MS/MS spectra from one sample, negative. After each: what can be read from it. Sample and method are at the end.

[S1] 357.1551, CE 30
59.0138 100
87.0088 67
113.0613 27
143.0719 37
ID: Composition C17H25O8-; not identified further. (p = 0.96). Eluted at 536 s.
Annotated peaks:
  59.0138 = C2H3O2-
  87.0088 = C3H3O3-
  113.0613 = C6H9O2-
  143.0719 = C7H11O3-

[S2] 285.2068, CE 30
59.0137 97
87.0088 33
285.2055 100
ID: Composition C16H29O4-; not identified further. (p = 0.99). Eluted at 534 s.
Annotated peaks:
  59.0137 = C2H3O2-
  87.0088 = C3H3O3-
  285.2055 = precursor

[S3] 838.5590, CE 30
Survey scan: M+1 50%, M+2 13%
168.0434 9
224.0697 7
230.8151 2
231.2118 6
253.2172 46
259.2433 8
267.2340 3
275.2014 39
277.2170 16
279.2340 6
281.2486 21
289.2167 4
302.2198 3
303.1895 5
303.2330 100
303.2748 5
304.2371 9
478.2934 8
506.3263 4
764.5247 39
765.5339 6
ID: phosphatidylcholine; PC 36:5; C44H78NO8P; [M+CH3COO]-. Eluted at 535 s.
Annotated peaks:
  168.0434 = C4H11NO4P-
  224.0697 = C7H15NO5P-
  231.2118 = C17H27-
  253.2172 = C16H29O2-
  259.2433 = C19H31-
  275.2014 = C18H27O2-
  277.2170 = C18H29O2-
  281.2486 = C18H33O2-
  289.2167 = C19H29O2-
  303.2330 = C20H31O2-
  478.2934 = C23H45NO7P-
  764.5247 = C43H75NO8P-

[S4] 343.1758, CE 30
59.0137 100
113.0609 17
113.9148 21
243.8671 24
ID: Composition C17H27O7-; not identified further. (p = 0.93). Eluted at 534 s.
Annotated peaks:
  59.0137 = C2H3O2-
  113.0609 = C6H9O2-

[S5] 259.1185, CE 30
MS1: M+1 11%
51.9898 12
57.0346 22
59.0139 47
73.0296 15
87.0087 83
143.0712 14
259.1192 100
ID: Composition C12H19O6-; not identified further. (p = 1.00). Eluted at 537 s.
Annotated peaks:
  57.0346 = C3H5O-
  59.0139 = C2H3O2-
  73.0296 = C3H5O2-
  87.0087 = C3H3O3-
  143.0712 = C7H11O3-
  259.1192 = precursor

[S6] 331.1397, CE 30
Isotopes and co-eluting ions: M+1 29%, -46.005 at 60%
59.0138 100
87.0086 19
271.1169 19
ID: Composition C15H23O8-; not identified further. (p = 0.99). Eluted at 535 s.
Annotated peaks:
  59.0138 = C2H3O2-
  87.0086 = C3H3O3-

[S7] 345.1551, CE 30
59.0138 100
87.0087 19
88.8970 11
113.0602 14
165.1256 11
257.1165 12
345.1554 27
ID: Composition C16H25O8-; not identified further. (p = 0.97). Eluted at 537 s.
Annotated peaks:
  59.0138 = C2H3O2-
  87.0087 = C3H3O3-
  113.0602 = C6H9O2-
  345.1554 = precursor

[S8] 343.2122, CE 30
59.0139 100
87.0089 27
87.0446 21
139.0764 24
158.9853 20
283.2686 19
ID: Composition C18H31O6-; not identified further. (p = 0.98). Eluted at 536 s.
Annotated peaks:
  59.0139 = C2H3O2-
  87.0089 = C3H3O3-
  87.0446 = C4H7O2-
  139.0764 = C8H11O2-

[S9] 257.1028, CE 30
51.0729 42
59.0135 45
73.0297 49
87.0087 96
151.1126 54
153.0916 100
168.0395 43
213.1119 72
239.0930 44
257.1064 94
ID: Composition C12H17O6-; not identified further. (p = 0.97). Eluted at 537 s.
Annotated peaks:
  59.0135 = C2H3O2-
  73.0297 = C3H5O2-
  87.0087 = C3H3O3-
  151.1126 = C10H15O-
  153.0916 = C9H13O2-
  239.0930 = C12H15O5-

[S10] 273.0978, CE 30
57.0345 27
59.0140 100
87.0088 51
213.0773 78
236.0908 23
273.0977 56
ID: Composition C12H17O7-; not identified further. (p = 0.99). Eluted at 537 s.
Annotated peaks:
  57.0345 = C3H5O-
  59.0140 = C2H3O2-
  87.0088 = C3H3O3-
  213.0773 = C10H13O5-
  273.0977 = precursor

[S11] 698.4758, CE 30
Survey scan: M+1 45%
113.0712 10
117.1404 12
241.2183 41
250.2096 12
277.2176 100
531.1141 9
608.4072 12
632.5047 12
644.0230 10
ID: Ion formula probably C38H69NO8P-. Eluted at 536 s.
Annotated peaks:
  277.2176 = C18H29O2-
  608.4072 = C34H59NO6P-

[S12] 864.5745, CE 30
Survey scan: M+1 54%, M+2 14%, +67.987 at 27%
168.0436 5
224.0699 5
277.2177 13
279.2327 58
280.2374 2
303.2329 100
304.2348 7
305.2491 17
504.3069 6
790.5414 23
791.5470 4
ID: Head-group and chain ions give phosphatidylcholine: PC 18:2_20:4, C46H80NO8P, [M+CH3COO]-. Double-bond positions are not determined. Eluted at 535 s.
Annotated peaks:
  168.0436 = C4H11NO4P-
  224.0699 = C7H15NO5P-
  277.2177 = C18H29O2-
  279.2327 = C18H31O2-
  303.2329 = C20H31O2-
  305.2491 = C20H33O2-

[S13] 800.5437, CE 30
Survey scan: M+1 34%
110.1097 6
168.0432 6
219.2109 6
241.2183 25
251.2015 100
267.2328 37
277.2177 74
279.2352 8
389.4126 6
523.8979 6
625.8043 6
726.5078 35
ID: Fragments are those of a phosphatidylcholine. Mass fits PC 33:3, C41H76NO8P, as [M+CH3COO]-. Only the total of carbons and double bonds is known. Eluted at 535 s.
Annotated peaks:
  168.0432 = C4H11NO4P-
  219.2109 = C16H27-
  251.2015 = C16H27O2-
  267.2328 = C17H31O2-
  277.2177 = C18H29O2-
  726.5078 = C40H73NO8P-

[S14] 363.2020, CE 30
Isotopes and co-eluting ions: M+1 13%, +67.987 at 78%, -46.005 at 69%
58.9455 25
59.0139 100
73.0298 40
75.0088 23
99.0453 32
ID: Composition C17H31O8-; not identified further. (p = 0.99). Eluted at 534 s.
Annotated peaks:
  59.0139 = C2H3O2-
  73.0298 = C3H5O2-
  75.0088 = C2H3O3-
  99.0453 = C5H7O2-

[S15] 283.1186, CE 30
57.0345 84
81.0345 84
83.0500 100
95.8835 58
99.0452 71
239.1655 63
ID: Composition C14H19O6-; not identified further. (p = 0.99). Eluted at 537 s.
Annotated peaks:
  57.0345 = C3H5O-
  81.0345 = C5H5O-
  83.0500 = C5H7O-
  99.0452 = C5H7O2-
Possible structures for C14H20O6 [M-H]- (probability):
  Clonostachydiol, CC1CCC(O)C=CC(=O)OC(C)C(O)C=CC(=O)O1: 0.18
  10-epi-colletodiol, CC1CC=CC(=O)OC(C)CC(O)C(O)C=CC(=O)O1: 0.04
  something else: 0.78

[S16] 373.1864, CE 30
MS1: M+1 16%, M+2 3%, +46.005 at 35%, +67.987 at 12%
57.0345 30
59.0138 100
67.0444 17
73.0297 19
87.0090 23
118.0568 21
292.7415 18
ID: Composition C18H29O8-; not identified further. (p = 0.98). Eluted at 535 s.
Annotated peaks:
  57.0345 = C3H5O-
  59.0138 = C2H3O2-
  73.0297 = C3H5O2-
  87.0090 = C3H3O3-

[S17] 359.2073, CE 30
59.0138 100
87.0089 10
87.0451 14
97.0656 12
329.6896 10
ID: Composition C18H31O7-; not identified further. (p = 0.94). Eluted at 536 s.
Annotated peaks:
  59.0138 = C2H3O2-
  87.0089 = C3H3O3-
  87.0451 = C4H7O2-
  97.0656 = C6H9O-

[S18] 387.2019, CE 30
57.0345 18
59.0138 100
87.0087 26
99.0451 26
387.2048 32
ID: Composition C19H31O8-; not identified further. (p = 1.00). Eluted at 535 s.
Annotated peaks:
  57.0345 = C3H5O-
  59.0138 = C2H3O2-
  87.0087 = C3H3O3-
  99.0451 = C5H7O2-
  387.2048 = precursor

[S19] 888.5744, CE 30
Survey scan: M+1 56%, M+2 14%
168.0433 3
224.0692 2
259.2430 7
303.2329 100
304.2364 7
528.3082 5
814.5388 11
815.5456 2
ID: phosphatidylcholine; PC 20:4_20:4; C48H80NO8P; [M+CH3COO]-. Chain lengths come from the fragments; sn-positions and double-bond positions are open. Eluted at 537 s.
Annotated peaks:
  259.2430 = C19H31-
  303.2329 = C20H31O2-
  528.3082 = C27H47NO7P-
  814.5388 = C47H77NO8P-

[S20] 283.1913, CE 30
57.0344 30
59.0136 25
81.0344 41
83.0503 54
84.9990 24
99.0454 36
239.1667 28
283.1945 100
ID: Composition C16H27O4-; not identified further. (p = 0.99). Eluted at 535 s.
Annotated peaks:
  57.0344 = C3H5O-
  59.0136 = C2H3O2-
  81.0344 = C5H5O-
  83.0503 = C5H7O-
  99.0454 = C5H7O2-
  283.1945 = precursor

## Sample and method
Organism: Caenorhabditis elegans
Instrument: Thermo Orbitrap ID-X Tribrid
Study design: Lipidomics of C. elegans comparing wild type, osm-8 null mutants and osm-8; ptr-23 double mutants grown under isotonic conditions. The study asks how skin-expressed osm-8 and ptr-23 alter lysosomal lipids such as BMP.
This injection: time: day 1 adult; medium: NGM plates with OP50, 51 mM NaCl; method: negative mode lipidomics, C18; genotype: osm-8(dr170) ptr-23(dr180) double mutant; material: whole worms (day 1 adults)
Data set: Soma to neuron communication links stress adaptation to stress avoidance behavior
